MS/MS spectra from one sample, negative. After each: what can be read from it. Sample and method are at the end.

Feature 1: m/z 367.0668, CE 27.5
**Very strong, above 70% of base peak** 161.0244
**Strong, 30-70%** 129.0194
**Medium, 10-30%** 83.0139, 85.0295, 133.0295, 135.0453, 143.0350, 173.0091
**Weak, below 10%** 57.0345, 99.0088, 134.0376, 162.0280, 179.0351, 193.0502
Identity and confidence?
Ion C16H15O10-, likely [M-H]- of C16H16O10; structure open.
Chance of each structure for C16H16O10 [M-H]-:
- COC(=O)CC(C(=O)O)C(OC(=O)C=Cc1ccc(O)c(O)c1)C(=O)O: 0.11
- COC(=O)C(CC(=O)O)C(OC(=O)C=Cc1ccc(O)c(O)c1)C(=O)O: 0.05
- other: 0.84
Assigned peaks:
- 193.0502 C10H9O4-
- 179.0351 C9H7O4-
- 173.0091 C6H5O6-
- 161.0244 C9H5O3-
- 143.0350 C6H7O4-
- 135.0453 C8H7O2-
- 133.0295 C8H5O2-
- 129.0194 C5H5O4-
- 99.0088 C4H3O3-
- 85.0295 C4H5O2-
- 83.0139 C4H3O2-
- 57.0345 C3H5O-

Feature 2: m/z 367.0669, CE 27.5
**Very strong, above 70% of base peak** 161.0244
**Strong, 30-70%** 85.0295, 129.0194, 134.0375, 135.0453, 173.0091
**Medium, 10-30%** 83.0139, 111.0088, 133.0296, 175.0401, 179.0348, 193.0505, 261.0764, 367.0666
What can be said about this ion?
Composition C16H15O10-; not identified further.
Assigned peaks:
- 367.0666 precursor
- 193.0505 C10H9O4-
- 179.0348 C9H7O4-
- 175.0401 C10H7O3-
- 173.0091 C6H5O6-
- 161.0244 C9H5O3-
- 135.0453 C8H7O2-
- 134.0375 C8H6O2-•
- 133.0296 C8H5O2-
- 129.0194 C5H5O4-
- 111.0088 C5H3O3-
- 85.0295 C4H5O2-
- 83.0139 C4H3O2-

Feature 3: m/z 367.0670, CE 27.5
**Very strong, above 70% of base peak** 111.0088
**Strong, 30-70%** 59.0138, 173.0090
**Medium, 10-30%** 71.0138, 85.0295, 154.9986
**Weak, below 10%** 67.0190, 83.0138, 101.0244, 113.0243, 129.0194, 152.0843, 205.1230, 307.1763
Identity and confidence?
Ion C16H15O10-, likely [M-H]- of C16H16O10; structure open. Likely class: Carboxylic acids and derivatives.
Chance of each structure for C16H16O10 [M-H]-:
- COc1cc(C=CC(=O)OC(C(=O)O)C(CC(=O)O)C(=O)O)ccc1O (in silico): 0.16
- COc1cc(C=CC(=O)OC(=O)CC(O)(CC(=O)O)C(=O)O)ccc1O: 0.04
- other: 0.80
Assigned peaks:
- 173.0090 C6H5O6-
- 129.0194 C5H5O4-
- 113.0243 C5H5O3-
- 111.0088 C5H3O3-
- 101.0244 C4H5O3-
- 85.0295 C4H5O2-
- 83.0138 C4H3O2-
- 71.0138 C3H3O2-
- 67.0190 C4H3O-
- 59.0138 C2H3O2-

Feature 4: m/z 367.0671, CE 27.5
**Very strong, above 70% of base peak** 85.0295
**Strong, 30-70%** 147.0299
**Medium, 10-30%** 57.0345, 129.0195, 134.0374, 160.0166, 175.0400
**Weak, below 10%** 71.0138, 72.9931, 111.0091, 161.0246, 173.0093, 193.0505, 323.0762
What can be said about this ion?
Ion C16H15O10-, likely [M-H]- of C16H16O10; structure open.
Chance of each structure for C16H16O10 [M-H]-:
- COc1cc(C=CC(=O)OC(C(=O)O)C2OC(=O)C(O)C2O)ccc1O (in silico): 0.05
- COc1cc(C=CC(=O)OC(=O)CC(O)(CC(=O)O)C(=O)O)ccc1O: 0.04
- COc1cc(C=CC(=O)OC2C(O)C(=O)OC2C(O)C(=O)O)ccc1O (in silico): 0.03
- other: 0.88
Assigned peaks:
- 193.0505 C10H9O4-
- 175.0400 C10H7O3-
- 147.0299 C5H7O5-
- 134.0374 C8H6O2-•
- 129.0195 C5H5O4-
- 85.0295 C4H5O2-
- 72.9931 C2HO3-
- 71.0138 C3H3O2-
- 57.0345 C3H5O-

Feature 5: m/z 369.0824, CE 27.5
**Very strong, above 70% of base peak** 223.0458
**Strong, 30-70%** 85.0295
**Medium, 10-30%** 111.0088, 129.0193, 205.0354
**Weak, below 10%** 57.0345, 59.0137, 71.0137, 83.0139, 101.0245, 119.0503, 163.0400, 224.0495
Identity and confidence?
Ion C16H17O10-, likely [M-H]- of C16H18O10; structure open.
Chance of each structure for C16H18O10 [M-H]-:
- COC(C(O)C(=O)O)C(O)C(OC(=O)C=Cc1ccc(O)cc1)C(=O)O (in silico): 0.09
- COC(C(OC(=O)C=Cc1ccc(O)cc1)C(=O)O)C(O)C(O)C(=O)O (in silico): 0.04
- other: 0.87
Assigned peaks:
- 223.0458 C7H11O8-
- 205.0354 C7H9O7-
- 163.0400 C9H7O3-
- 129.0193 C5H5O4-
- 119.0503 C8H7O-
- 111.0088 C5H3O3-
- 101.0245 C4H5O3-
- 85.0295 C4H5O2-
- 83.0139 C4H3O2-
- 71.0137 C3H3O2-
- 57.0345 C3H5O-

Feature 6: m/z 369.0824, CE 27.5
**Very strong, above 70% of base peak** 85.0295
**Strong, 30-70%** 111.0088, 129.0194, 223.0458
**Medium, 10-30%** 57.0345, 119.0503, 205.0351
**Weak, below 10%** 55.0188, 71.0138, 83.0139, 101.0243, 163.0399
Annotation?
Ion C16H17O10-, likely [M-H]- of C16H18O10; structure open.
Chance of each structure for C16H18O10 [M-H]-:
- COC(C(O)C(=O)O)C(O)C(OC(=O)C=Cc1ccc(O)cc1)C(=O)O (in silico): 0.09
- COC(C(OC(=O)C=Cc1ccc(O)cc1)C(=O)O)C(O)C(O)C(=O)O (in silico): 0.04
- other: 0.87
Assigned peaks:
- 223.0458 C7H11O8-
- 205.0351 C7H9O7-
- 163.0399 C9H7O3-
- 129.0194 C5H5O4-
- 119.0503 C8H7O-
- 111.0088 C5H3O3-
- 101.0243 C4H5O3-
- 85.0295 C4H5O2-
- 83.0139 C4H3O2-
- 71.0138 C3H3O2-
- 57.0345 C3H5O-
- 55.0188 C3H3O-

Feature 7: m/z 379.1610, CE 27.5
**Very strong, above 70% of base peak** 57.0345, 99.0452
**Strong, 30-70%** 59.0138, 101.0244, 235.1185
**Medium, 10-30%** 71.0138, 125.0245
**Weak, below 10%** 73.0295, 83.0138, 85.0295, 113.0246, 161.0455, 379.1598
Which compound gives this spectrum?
Ion C16H27O10-, likely [M-H]- of C16H28O10; structure open. Likely class: Saccharolipids.
Chance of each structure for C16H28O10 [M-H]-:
- CCC(C)OC1OC(COC(=O)CC(C)(O)CC(=O)O)C(O)C(O)C1O (in silico): 0.12
- CC(C)COC1OC(COC(=O)CC(C)(O)CC(=O)O)C(O)C(O)C1O (in silico): 0.05
- other: 0.83
Assigned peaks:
- 379.1598 precursor
- 235.1185 C10H19O6-
- 161.0455 C6H9O5-
- 125.0245 C6H5O3-
- 113.0246 C5H5O3-
- 101.0244 C4H5O3-
- 99.0452 C5H7O2-
- 85.0295 C4H5O2-
- 83.0138 C4H3O2-
- 73.0295 C3H5O2-
- 71.0138 C3H3O2-
- 59.0138 C2H3O2-
- 57.0345 C3H5O-

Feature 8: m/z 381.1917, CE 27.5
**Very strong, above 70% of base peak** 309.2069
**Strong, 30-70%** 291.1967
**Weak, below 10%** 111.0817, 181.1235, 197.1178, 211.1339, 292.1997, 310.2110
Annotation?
Composition C20H29O7-; not identified further.
Assigned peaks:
- 309.2069 C18H29O4- (C2O3 lost)
- 291.1967 C18H27O3- (C2H2O4 lost)
- 181.1235 C11H17O2-

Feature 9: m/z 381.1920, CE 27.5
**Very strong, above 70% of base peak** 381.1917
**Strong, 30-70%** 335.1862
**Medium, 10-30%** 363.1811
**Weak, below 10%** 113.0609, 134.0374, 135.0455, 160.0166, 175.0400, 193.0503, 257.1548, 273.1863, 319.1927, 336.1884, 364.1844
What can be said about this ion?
Composition C20H29O7-; not identified further.
Assigned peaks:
- 381.1917 precursor
- 363.1811 C20H27O6- (H2O lost)
- 335.1862 C19H27O5- (CH2O2 lost)
- 319.1927 C19H27O4- (CH2O3 lost)
- 273.1863 C18H25O2-
- 257.1548 C17H21O2-
- 193.0503 C10H9O4-
- 175.0400 C10H7O3-
- 135.0455 C8H7O2-
- 134.0374 C8H6O2-•
- 113.0609 C6H9O2-

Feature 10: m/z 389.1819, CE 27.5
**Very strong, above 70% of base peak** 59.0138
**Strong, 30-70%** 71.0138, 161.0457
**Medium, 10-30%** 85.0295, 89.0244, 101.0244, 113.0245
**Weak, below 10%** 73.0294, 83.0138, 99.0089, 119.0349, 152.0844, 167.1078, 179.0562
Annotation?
Ion C18H29O9-, likely [M-H]- of C18H30O9; structure open.
Assigned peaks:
- 179.0562 C6H11O6-
- 167.1078 C10H15O2-
- 161.0457 C6H9O5-
- 119.0349 C4H7O4-
- 113.0245 C5H5O3-
- 101.0244 C4H5O3-
- 99.0089 C4H3O3-
- 89.0244 C3H5O3-
- 85.0295 C4H5O2-
- 83.0138 C4H3O2-
- 73.0294 C3H5O2-
- 71.0138 C3H3O2-
- 59.0138 C2H3O2-

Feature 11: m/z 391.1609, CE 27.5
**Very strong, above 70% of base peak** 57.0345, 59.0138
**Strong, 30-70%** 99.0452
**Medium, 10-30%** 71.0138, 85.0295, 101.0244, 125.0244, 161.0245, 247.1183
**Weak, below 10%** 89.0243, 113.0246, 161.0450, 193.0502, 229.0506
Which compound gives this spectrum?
Ion C17H27O10-, likely [M-H]- of C17H28O10; structure open.
Chance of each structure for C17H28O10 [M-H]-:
- CC(C)=CCOC1OC(COC(=O)CC(C)(O)CC(=O)O)C(O)C(O)C1O (in silico): 0.08
- C=CC(C)(C)OC1OC(COC(=O)CC(C)(O)CC(=O)O)C(O)C(O)C1O (in silico): 0.07
- other: 0.85
Assigned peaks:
- 193.0502 C10H9O4-
- 161.0450 C6H9O5-
- 161.0245 C9H5O3-
- 125.0244 C6H5O3-
- 113.0246 C5H5O3-
- 101.0244 C4H5O3-
- 99.0452 C5H7O2-
- 89.0243 C3H5O3-
- 85.0295 C4H5O2-
- 71.0138 C3H3O2-
- 59.0138 C2H3O2-
- 57.0345 C3H5O-

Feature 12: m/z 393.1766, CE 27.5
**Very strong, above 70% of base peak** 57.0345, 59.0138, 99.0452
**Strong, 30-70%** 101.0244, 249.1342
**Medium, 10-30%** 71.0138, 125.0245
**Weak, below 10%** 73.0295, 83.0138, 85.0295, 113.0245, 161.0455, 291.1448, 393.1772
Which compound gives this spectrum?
Composition C17H29O10-; not identified further. Likely class: Saccharolipids.
Assigned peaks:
- 393.1772 precursor
- 249.1342 C11H21O6-
- 161.0455 C6H9O5-
- 125.0245 C6H5O3-
- 113.0245 C5H5O3-
- 101.0244 C4H5O3-
- 99.0452 C5H7O2-
- 85.0295 C4H5O2-
- 83.0138 C4H3O2-
- 73.0295 C3H5O2-
- 71.0138 C3H3O2-
- 59.0138 C2H3O2-
- 57.0345 C3H5O-

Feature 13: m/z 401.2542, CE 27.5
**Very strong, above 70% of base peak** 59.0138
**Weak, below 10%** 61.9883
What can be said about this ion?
Composition C21H37O7-; not identified further.
Assigned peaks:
- 59.0138 C2H3O2-

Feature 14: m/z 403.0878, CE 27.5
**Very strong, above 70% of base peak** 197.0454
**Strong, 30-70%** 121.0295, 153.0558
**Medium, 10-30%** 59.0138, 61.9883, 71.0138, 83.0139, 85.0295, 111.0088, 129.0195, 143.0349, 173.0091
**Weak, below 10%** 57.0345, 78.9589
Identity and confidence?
Composition C16H19O12-; not identified further.
Assigned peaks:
- 197.0454 C9H9O5-
- 173.0091 C6H5O6-
- 153.0558 C8H9O3-
- 143.0349 C6H7O4-
- 129.0195 C5H5O4-
- 121.0295 C7H5O2-
- 111.0088 C5H3O3-
- 85.0295 C4H5O2-
- 83.0139 C4H3O2-
- 71.0138 C3H3O2-
- 59.0138 C2H3O2-
- 57.0345 C3H5O-

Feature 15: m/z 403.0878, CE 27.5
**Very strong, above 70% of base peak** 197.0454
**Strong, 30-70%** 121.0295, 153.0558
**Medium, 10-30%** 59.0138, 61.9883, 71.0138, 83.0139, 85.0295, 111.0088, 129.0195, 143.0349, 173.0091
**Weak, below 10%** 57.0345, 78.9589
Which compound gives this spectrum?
Composition C16H19O12-; not identified further.
Assigned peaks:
- 197.0454 C9H9O5-
- 173.0091 C6H5O6-
- 153.0558 C8H9O3-
- 143.0349 C6H7O4-
- 129.0195 C5H5O4-
- 121.0295 C7H5O2-
- 111.0088 C5H3O3-
- 85.0295 C4H5O2-
- 83.0139 C4H3O2-
- 71.0138 C3H3O2-
- 59.0138 C2H3O2-
- 57.0345 C3H5O-

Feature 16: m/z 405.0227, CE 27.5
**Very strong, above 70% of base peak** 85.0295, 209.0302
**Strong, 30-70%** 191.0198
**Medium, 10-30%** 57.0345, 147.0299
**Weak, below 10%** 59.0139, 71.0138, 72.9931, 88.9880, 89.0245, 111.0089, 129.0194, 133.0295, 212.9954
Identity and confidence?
Ion C15H14ClO11-, likely [M-H]- of C15H15ClO11; structure open. Likely class: Organooxygen compounds.
Assigned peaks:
- 209.0302 C6H9O8-
- 191.0198 C6H7O7-
- 147.0299 C5H7O5-
- 133.0295 C8H5O2-
- 129.0194 C5H5O4-
- 111.0089 C5H3O3-
- 89.0245 C3H5O3-
- 85.0295 C4H5O2-
- 71.0138 C3H3O2-
- 59.0139 C2H3O2-
- 57.0345 C3H5O-

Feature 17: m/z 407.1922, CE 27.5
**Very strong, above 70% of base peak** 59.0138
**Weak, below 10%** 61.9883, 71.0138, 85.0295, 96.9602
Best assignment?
Composition C18H31O10-; not identified further.
Assigned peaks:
- 85.0295 C4H5O2-
- 71.0138 C3H3O2-
- 59.0138 C2H3O2-

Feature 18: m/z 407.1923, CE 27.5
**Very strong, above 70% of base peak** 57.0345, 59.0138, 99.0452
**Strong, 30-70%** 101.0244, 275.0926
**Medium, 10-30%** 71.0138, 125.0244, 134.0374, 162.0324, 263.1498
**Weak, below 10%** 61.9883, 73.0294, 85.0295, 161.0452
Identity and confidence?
Composition C18H31O10-; not identified further. Likely class: Saccharolipids.
Assigned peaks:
- 275.0926 C15H15O5-
- 263.1498 C12H23O6-
- 162.0324 C9H6O3-•
- 161.0452 C6H9O5-
- 134.0374 C8H6O2-•
- 125.0244 C6H5O3-
- 101.0244 C4H5O3-
- 99.0452 C5H7O2-
- 85.0295 C4H5O2-
- 73.0294 C3H5O2-
- 71.0138 C3H3O2-
- 59.0138 C2H3O2-
- 57.0345 C3H5O-

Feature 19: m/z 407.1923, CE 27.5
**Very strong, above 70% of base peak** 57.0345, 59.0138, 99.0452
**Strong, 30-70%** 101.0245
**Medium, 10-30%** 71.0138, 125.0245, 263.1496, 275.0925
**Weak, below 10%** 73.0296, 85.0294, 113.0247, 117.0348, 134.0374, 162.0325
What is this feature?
Composition C18H31O10-; not identified further. Likely class: Saccharolipids.
Assigned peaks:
- 275.0925 C15H15O5-
- 125.0245 C6H5O3-
- 117.0348 C8H5O-
- 113.0247 C5H5O3-
- 101.0245 C4H5O3-
- 99.0452 C5H7O2-
- 85.0294 C4H5O2-
- 73.0296 C3H5O2-
- 71.0138 C3H3O2-
- 59.0138 C2H3O2-
- 57.0345 C3H5O-

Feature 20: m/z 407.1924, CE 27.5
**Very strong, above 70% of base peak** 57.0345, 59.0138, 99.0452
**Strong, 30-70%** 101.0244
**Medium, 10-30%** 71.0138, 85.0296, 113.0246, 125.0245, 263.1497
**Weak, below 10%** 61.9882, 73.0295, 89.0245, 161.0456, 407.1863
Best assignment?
Composition C18H31O10-; not identified further.
Assigned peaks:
- 263.1497 C12H23O6-
- 161.0456 C6H9O5-
- 125.0245 C6H5O3-
- 113.0246 C5H5O3-
- 101.0244 C4H5O3-
- 99.0452 C5H7O2-
- 89.0245 C3H5O3-
- 85.0296 C4H5O2-
- 73.0295 C3H5O2-
- 71.0138 C3H3O2-
- 59.0138 C2H3O2-
- 57.0345 C3H5O-

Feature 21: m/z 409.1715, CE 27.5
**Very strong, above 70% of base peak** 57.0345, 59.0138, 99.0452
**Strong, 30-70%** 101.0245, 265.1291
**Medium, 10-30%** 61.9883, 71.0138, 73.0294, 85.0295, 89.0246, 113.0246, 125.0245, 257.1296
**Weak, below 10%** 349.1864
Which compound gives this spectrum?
Composition C17H29O11-; not identified further.
Assigned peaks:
- 265.1291 C11H21O7-
- 125.0245 C6H5O3-
- 113.0246 C5H5O3-
- 101.0245 C4H5O3-
- 99.0452 C5H7O2-
- 89.0246 C3H5O3-
- 85.0295 C4H5O2-
- 73.0294 C3H5O2-
- 71.0138 C3H3O2-
- 59.0138 C2H3O2-
- 57.0345 C3H5O-

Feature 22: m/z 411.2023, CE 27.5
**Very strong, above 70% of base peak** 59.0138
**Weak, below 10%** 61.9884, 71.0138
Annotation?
Ion C21H31O8-, likely [M-H]- of C21H32O8; structure open.
Chance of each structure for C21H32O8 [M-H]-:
- CC(=O)OCC1OC(OC(C)C=CC2C(C)=CC(=O)CC2(C)C)C(O)C(O)C1O: 0.29
- CC(=O)OC1C(OC(C)C=CC2C(C)=CC(=O)CC2(C)C)OC(CO)C(O)C1O (in silico): 0.03
- other: 0.68
Assigned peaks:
- 71.0138 C3H3O2-
- 59.0138 C2H3O2-

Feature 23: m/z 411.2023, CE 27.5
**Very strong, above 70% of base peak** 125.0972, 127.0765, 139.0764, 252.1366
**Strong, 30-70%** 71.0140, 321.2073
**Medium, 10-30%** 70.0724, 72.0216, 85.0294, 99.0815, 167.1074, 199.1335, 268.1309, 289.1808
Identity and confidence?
Composition C21H31O8-; not identified further.
Assigned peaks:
- 321.2073 C19H29O4- (C2H2O4 lost)
- 289.1808 C18H25O3-
- 252.1366 C14H20O4-•
- 199.1335 C11H19O3-
- 167.1074 C10H15O2-
- 139.0764 C8H11O2-
- 127.0765 C7H11O2-
- 125.0972 C8H13O-
- 99.0815 C6H11O-
- 85.0294 C4H5O2-
- 71.0140 C3H3O2-

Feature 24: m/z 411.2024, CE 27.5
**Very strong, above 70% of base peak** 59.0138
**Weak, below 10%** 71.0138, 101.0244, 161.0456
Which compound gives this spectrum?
Ion C21H31O8-, likely [M-H]- of C21H32O8; structure open.
Chance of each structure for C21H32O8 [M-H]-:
- CC(=O)OCC1OC(OC(C)C=CC2C(C)=CC(=O)CC2(C)C)C(O)C(O)C1O: 0.29
- CC(=O)OC1C(OC(C)C=CC2C(C)=CC(=O)CC2(C)C)OC(CO)C(O)C1O (in silico): 0.03
- other: 0.68
Assigned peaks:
- 161.0456 C6H9O5-
- 71.0138 C3H3O2-
- 59.0138 C2H3O2-

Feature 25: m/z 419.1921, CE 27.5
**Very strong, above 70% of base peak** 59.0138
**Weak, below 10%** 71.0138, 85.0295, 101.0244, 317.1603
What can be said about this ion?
Composition C19H31O10-; not identified further.
Assigned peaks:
- 317.1603 C15H25O7-
- 101.0244 C4H5O3-
- 71.0138 C3H3O2-
- 59.0138 C2H3O2-

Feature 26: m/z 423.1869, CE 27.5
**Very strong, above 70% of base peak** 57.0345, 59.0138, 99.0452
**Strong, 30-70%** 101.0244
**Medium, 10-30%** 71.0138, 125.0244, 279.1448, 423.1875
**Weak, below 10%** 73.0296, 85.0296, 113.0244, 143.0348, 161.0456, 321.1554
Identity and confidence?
Composition C18H31O11-; not identified further. Likely class: Saccharolipids.
Assigned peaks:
- 423.1875 precursor
- 321.1554 C14H25O8-
- 279.1448 C12H23O7-
- 161.0456 C6H9O5-
- 143.0348 C6H7O4-
- 125.0244 C6H5O3-
- 113.0244 C5H5O3-
- 101.0244 C4H5O3-
- 99.0452 C5H7O2-
- 85.0296 C4H5O2-
- 73.0296 C3H5O2-
- 71.0138 C3H3O2-
- 59.0138 C2H3O2-
- 57.0345 C3H5O-

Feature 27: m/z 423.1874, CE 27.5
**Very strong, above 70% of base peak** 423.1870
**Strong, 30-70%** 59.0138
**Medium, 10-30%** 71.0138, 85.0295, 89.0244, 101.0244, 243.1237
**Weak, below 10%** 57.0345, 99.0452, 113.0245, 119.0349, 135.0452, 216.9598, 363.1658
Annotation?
Ion formula probably C18H31O11-.
Assigned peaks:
- 423.1870 precursor
- 363.1658 C16H27O9- (C2H4O2 lost)
- 243.1237 C12H19O5-
- 135.0452 C8H7O2-
- 119.0349 C4H7O4-
- 113.0245 C5H5O3-
- 101.0244 C4H5O3-
- 99.0452 C5H7O2-
- 89.0244 C3H5O3-
- 85.0295 C4H5O2-
- 71.0138 C3H3O2-
- 59.0138 C2H3O2-
- 57.0345 C3H5O-

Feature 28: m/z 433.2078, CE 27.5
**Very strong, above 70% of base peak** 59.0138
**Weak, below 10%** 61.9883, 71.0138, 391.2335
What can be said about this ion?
Composition C20H33O10-; not identified further.
Assigned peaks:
- 59.0138 C2H3O2-

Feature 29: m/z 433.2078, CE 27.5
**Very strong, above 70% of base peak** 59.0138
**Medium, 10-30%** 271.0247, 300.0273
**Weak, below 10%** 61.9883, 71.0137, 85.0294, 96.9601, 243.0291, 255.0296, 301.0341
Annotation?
Composition C20H33O10-; not identified further.
Assigned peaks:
- 59.0138 C2H3O2-

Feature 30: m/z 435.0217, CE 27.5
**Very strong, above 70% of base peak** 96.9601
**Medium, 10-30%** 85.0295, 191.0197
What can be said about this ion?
No annotation.

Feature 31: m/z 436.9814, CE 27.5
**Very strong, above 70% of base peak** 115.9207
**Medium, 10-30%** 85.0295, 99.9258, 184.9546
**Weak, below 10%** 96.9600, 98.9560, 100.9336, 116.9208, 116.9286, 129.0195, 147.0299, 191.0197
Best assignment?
No confident match or formula.

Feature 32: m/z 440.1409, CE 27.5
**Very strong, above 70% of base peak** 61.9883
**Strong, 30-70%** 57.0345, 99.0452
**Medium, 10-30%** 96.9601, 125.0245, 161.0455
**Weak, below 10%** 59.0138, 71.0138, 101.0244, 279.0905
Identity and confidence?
Precursor ion composition C16H26NO13-; no structure assigned.
Assigned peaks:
- 161.0455 C6H9O5-
- 125.0245 C6H5O3-
- 101.0244 C4H5O3-
- 99.0452 C5H7O2-
- 71.0138 C3H3O2-
- 59.0138 C2H3O2-
- 57.0345 C3H5O-

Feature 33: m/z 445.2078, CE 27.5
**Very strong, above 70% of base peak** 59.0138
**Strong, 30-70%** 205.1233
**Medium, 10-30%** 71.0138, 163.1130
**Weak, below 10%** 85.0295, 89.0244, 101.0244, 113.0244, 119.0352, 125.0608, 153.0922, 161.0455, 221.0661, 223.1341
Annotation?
Composition C21H33O10-; not identified further.
Assigned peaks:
- 205.1233 C13H17O2-
- 163.1130 C11H15O-
- 161.0455 C6H9O5-
- 153.0922 C9H13O2-
- 125.0608 C7H9O2-
- 119.0352 C4H7O4-
- 113.0244 C5H5O3-
- 101.0244 C4H5O3-
- 89.0244 C3H5O3-
- 85.0295 C4H5O2-
- 71.0138 C3H3O2-
- 59.0138 C2H3O2-

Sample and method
Organism listed for the study: Begonia cucullata
Acquired on: Q Exactive
Project: Reference metabolome of Begonia cucullata, several tissues, redundant spectra removed
